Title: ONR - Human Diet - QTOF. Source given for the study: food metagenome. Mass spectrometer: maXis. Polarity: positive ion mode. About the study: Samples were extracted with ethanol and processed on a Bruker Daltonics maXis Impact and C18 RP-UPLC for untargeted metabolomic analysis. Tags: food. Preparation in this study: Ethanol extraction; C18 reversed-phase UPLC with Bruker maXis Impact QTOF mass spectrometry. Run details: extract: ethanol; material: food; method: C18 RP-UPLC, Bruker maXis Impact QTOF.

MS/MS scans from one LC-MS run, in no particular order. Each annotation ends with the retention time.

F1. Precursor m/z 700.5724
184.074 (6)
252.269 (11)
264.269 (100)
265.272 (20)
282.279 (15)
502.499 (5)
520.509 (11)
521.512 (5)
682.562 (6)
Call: Head-group and chain ions give hexosylceramide: HexCer 18:1;O2/16:0, C40H77NO8, [M+H]+. Retention time: 10.5 min.
Fragment ions: 252.269 C17H34N+; 264.269 C18H34N+; 282.279 C18H36NO+; 502.499 C34H64NO+; 520.509 C34H66NO2+; 682.562 C40H76NO7+

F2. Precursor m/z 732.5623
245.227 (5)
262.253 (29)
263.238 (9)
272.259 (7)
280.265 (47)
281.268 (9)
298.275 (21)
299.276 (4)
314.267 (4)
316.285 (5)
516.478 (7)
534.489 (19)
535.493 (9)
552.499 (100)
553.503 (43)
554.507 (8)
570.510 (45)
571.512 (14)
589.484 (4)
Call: Likely formula C40H77NO10 ([M+H]+, ion C40H78NO10+). Retention time: 9.7 min.
Fragment ions: 245.227 C18H29+; 262.253 C18H32N+; 263.238 C18H31O+; 272.259 C16H34NO2+; 280.265 C18H34NO+; 298.275 C18H36NO2+; 316.285 C18H38NO3+; 534.489 C34H64NO3+; 552.499 C34H66NO4+; 570.510 C34H68NO5+; 589.484 C37H65O5+

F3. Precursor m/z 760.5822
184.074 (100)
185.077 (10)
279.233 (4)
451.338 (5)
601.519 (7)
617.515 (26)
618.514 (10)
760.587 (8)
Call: phosphatidylcholine; PC 34:1; C42H82NO8P; [M+H]+. Sum composition; the individual chains are not resolved. Retention time: 10.1 min.
Fragment ions: 184.074 C5H15NO4P+; 279.233 C18H31O2+; 601.519 C39H69O4+; 617.515 C39H69O5+; 618.514 C39H71O3P+•; 760.587 C42H83NO8P+ precursor

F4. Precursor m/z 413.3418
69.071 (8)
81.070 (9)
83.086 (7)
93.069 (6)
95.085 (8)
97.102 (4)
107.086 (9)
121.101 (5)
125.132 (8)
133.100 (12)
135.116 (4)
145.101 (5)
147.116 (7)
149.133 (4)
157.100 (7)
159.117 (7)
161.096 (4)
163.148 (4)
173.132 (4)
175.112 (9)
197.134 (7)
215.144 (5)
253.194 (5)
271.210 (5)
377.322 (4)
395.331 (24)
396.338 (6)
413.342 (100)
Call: Likely formula C28H44O2 ([M+H]+, ion C28H45O2+). Retention time: 9.6 min.
Structure candidates for C28H44O2 [M+H]+, most likely first: 1alpha-hydroxyvitamin D2, C=C1C(=CC=C2CCCC3(C)C2CCC3C(C)C=CC(C)C(C)C)CC(O)CC1O 0.49; C=C1CC(O)C(O)CC1=CC=C1CCCC2(C)C1CCC2C(C)C=CC(C)C(C)C 0.12; CC(C)C(C)C=CC(C)C1CCC2(C)C(=CC=C3CC(O)CCC3=O)CCCC12C 0.06; C=C1CC(=CC=C2CCCC3(C)C2CCC3C(C)C=CC(C)C(C)C)C(O)CC1O 0.04; C=C1CCC(O)(O)CC1=CC=C1CCCC2(C)C1CCC2C(C)C=CC(C)C(C)C 0.04; not listed 0.25
Fragment ions: 69.071 C5H9+; 81.070 C6H9+; 83.086 C6H11+; 95.085 C7H11+; 97.102 C7H13+; 107.086 C8H11+; 121.101 C9H13+; 125.132 C9H17+; 135.116 C10H15+; 145.101 C11H13+; 147.116 C11H15+; 149.133 C11H17+; 159.117 C12H15+; 161.096 C11H13O+; 163.148 C12H19+; 175.112 C12H15O+; 215.144 C15H19O+; 377.322 C28H41+; 395.331 C28H43O+; 396.338 C28H44O+•; 413.342 C28H45O2+ precursor

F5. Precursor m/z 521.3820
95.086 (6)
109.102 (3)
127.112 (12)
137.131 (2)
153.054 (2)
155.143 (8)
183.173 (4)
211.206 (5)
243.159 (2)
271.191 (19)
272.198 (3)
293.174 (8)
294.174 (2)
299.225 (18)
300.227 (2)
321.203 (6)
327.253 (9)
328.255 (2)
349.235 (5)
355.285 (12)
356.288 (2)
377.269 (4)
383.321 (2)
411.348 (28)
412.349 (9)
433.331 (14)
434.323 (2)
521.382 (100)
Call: Likely formula C29H54O6 ([M+Na]+, ion C29H54NaO6+). Retention time: 10.9 min.
Fragment ions: 95.086 C7H11+; 109.102 C8H13+; 127.112 C8H15O+; 153.054 C8H9O3+; 155.143 C10H19O+; 211.206 C14H27O+; 243.159 C13H23O4+; 271.191 C15H27O4+; 321.203 C17H30NaO4+; 327.253 C19H35O4+; 349.235 C19H34NaO4+; 355.285 C21H39O4+; 411.348 C25H47O4+; 521.382 C29H54NaO6+ precursor

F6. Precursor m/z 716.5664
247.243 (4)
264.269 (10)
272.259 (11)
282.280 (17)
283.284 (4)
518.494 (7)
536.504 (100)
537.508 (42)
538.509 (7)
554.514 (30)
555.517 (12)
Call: Likely formula C40H77NO9 ([M+H]+, ion C40H78NO9+). Retention time: 10.1 min.
Fragment ions: 247.243 C18H31+; 264.269 C18H34N+; 272.259 C16H34NO2+; 282.280 C18H36NO+; 518.494 C34H64NO2+; 536.504 C34H66NO3+; 554.514 C34H68NO4+

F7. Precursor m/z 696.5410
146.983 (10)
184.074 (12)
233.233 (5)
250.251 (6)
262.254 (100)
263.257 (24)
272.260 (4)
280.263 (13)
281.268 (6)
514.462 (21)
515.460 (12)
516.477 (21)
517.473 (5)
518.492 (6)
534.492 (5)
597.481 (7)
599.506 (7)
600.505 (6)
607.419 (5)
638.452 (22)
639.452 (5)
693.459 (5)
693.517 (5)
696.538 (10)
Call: The ion is C40H74NO8+. Retention time: 10.0 min.
Fragment ions: 184.074 C9H12O4+•; 262.254 C18H32N+; 272.260 C16H34NO2+; 280.263 C18H34NO+; 514.462 C34H60NO2+; 518.492 C34H64NO2+; 599.506 C39H67O4+; 696.538 C40H74NO8+ precursor

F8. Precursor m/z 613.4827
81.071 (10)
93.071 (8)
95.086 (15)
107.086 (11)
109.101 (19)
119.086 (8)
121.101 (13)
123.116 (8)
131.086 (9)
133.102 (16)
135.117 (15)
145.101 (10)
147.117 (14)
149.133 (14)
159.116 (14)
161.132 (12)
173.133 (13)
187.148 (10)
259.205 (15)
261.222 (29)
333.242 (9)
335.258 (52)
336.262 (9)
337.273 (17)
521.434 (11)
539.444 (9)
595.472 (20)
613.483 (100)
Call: The ion is C39H65O5+. Class: Glycerolipids. Retention time: 9.6 min.
Fragment ions: 81.071 C6H9+; 93.071 C7H9+; 95.086 C7H11+; 107.086 C8H11+; 109.101 C8H13+; 119.086 C9H11+; 121.101 C9H13+; 123.116 C9H15+; 131.086 C10H11+; 133.102 C10H13+; 135.117 C10H15+; 145.101 C11H13+; 147.117 C11H15+; 149.133 C11H17+; 159.116 C12H15+; 161.132 C12H17+; 173.133 C13H17+; 187.148 C14H19+; 261.222 C18H29O+; 333.242 C21H33O3+; 335.258 C21H35O3+; 337.273 C21H37O3+; 595.472 C39H63O4+; 613.483 C39H65O5+ precursor

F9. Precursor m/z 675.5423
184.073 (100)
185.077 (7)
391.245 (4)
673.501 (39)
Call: Lipid: SM 32:1;O2 (C37H75N2O6P, [M+H]+). Retention time: 10.2 min.
Fragment ions: 184.073 C5H15NO4P+

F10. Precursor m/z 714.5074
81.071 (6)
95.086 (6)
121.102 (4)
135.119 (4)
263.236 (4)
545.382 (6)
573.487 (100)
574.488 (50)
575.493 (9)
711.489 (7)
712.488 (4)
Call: [M+H]+ of PE 34:3, C39H72NO8P (rule-based lipid annotation). Retention time: 10.6 min.
Fragment ions: 81.071 C6H9+; 95.086 C7H11+; 121.102 C9H13+; 573.487 C37H65O4+

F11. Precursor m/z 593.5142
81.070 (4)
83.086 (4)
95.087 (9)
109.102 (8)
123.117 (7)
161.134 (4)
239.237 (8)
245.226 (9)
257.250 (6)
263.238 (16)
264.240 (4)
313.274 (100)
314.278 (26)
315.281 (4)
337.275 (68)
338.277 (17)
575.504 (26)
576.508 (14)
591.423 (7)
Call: Likely formula C37H68O5 ([M+H]+, ion C37H69O5+). Class: Glycerolipids. Retention time: 10.6 min.
Fragment ions: 81.070 C6H9+; 83.086 C6H11+; 109.102 C8H13+; 123.117 C9H15+; 239.237 C16H31O+; 245.226 C18H29+; 263.238 C18H31O+; 313.274 C19H37O3+; 337.275 C21H37O3+; 575.504 C37H67O4+

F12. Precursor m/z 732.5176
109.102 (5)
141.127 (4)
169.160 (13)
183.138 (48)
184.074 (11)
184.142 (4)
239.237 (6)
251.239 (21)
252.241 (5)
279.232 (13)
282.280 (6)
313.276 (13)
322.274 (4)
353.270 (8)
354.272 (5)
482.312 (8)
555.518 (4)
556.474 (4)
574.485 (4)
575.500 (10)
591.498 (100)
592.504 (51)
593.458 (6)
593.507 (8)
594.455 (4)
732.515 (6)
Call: The ion is C39H75NO9P+. Class: Glycerophospholipids. Retention time: 10.0 min.
Fragment ions: 141.127 C9H17O+; 169.160 C11H21O+; 183.138 C11H19O2+; 184.074 C5H15NO4P+; 239.237 C16H31O+; 279.232 C18H31O2+; 282.280 C18H36NO+; 322.274 C20H36NO2+; 353.270 C21H37O4+; 556.474 C36H62NO3+; 574.485 C36H64NO4+; 591.498 C37H67O5+; 732.515 C39H75NO9P+ precursor

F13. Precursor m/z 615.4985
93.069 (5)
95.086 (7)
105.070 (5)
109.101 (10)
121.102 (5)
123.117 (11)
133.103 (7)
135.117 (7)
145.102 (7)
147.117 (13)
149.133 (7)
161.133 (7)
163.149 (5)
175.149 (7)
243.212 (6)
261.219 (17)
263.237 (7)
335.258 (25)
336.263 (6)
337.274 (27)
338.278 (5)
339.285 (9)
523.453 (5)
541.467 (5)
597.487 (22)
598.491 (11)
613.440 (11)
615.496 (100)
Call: Ion formula probably C39H67O5+. Retention time: 9.9 min.
Fragment ions: 93.069 C7H9+; 95.086 C7H11+; 105.070 C8H9+; 109.101 C8H13+; 123.117 C9H15+; 135.117 C10H15+; 145.102 C11H13+; 147.117 C11H15+; 149.133 C11H17+; 161.133 C12H17+; 163.149 C12H19+; 175.149 C13H19+; 263.237 C18H31O+; 335.258 C21H35O3+; 337.274 C21H37O3+; 523.453 C36H59O2+; 597.487 C39H65O4+; 615.496 C39H67O5+ precursor

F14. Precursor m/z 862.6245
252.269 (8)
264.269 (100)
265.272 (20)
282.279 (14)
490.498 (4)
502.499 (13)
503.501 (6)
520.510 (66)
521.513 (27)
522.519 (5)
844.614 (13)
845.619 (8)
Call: C46H87NO13, seen as [M+H]+: Hex2Cer 18:1;O2/16:0. Retention time: 10.1 min.
Fragment ions: 252.269 C17H34N+; 264.269 C18H34N+; 282.279 C18H36NO+; 490.498 C33H64NO+; 502.499 C34H64NO+; 520.510 C34H66NO2+; 844.614 C46H86NO12+

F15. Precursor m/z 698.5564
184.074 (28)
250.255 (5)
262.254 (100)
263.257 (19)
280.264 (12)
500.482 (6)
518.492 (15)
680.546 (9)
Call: Likely formula C40H75NO8 ([M+H]+, ion C40H76NO8+). Retention time: 10.2 min.
Fragment ions: 184.074 C9H12O4+•; 262.254 C18H32N+; 280.264 C18H34NO+; 500.482 C34H62NO+; 680.546 C40H74NO7+

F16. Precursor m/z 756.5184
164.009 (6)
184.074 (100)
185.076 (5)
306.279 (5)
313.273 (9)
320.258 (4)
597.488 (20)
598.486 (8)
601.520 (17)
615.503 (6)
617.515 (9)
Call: The ion is C41H75NO9P+. Class: Glycerophospholipids. Retention time: 9.9 min.
Fragment ions: 184.074 C5H15NO4P+; 306.279 C20H36NO+; 313.273 C19H37O3+; 320.258 C20H34NO2+; 598.486 C38H64NO4+; 601.520 C39H69O4+; 617.515 C39H69O5+
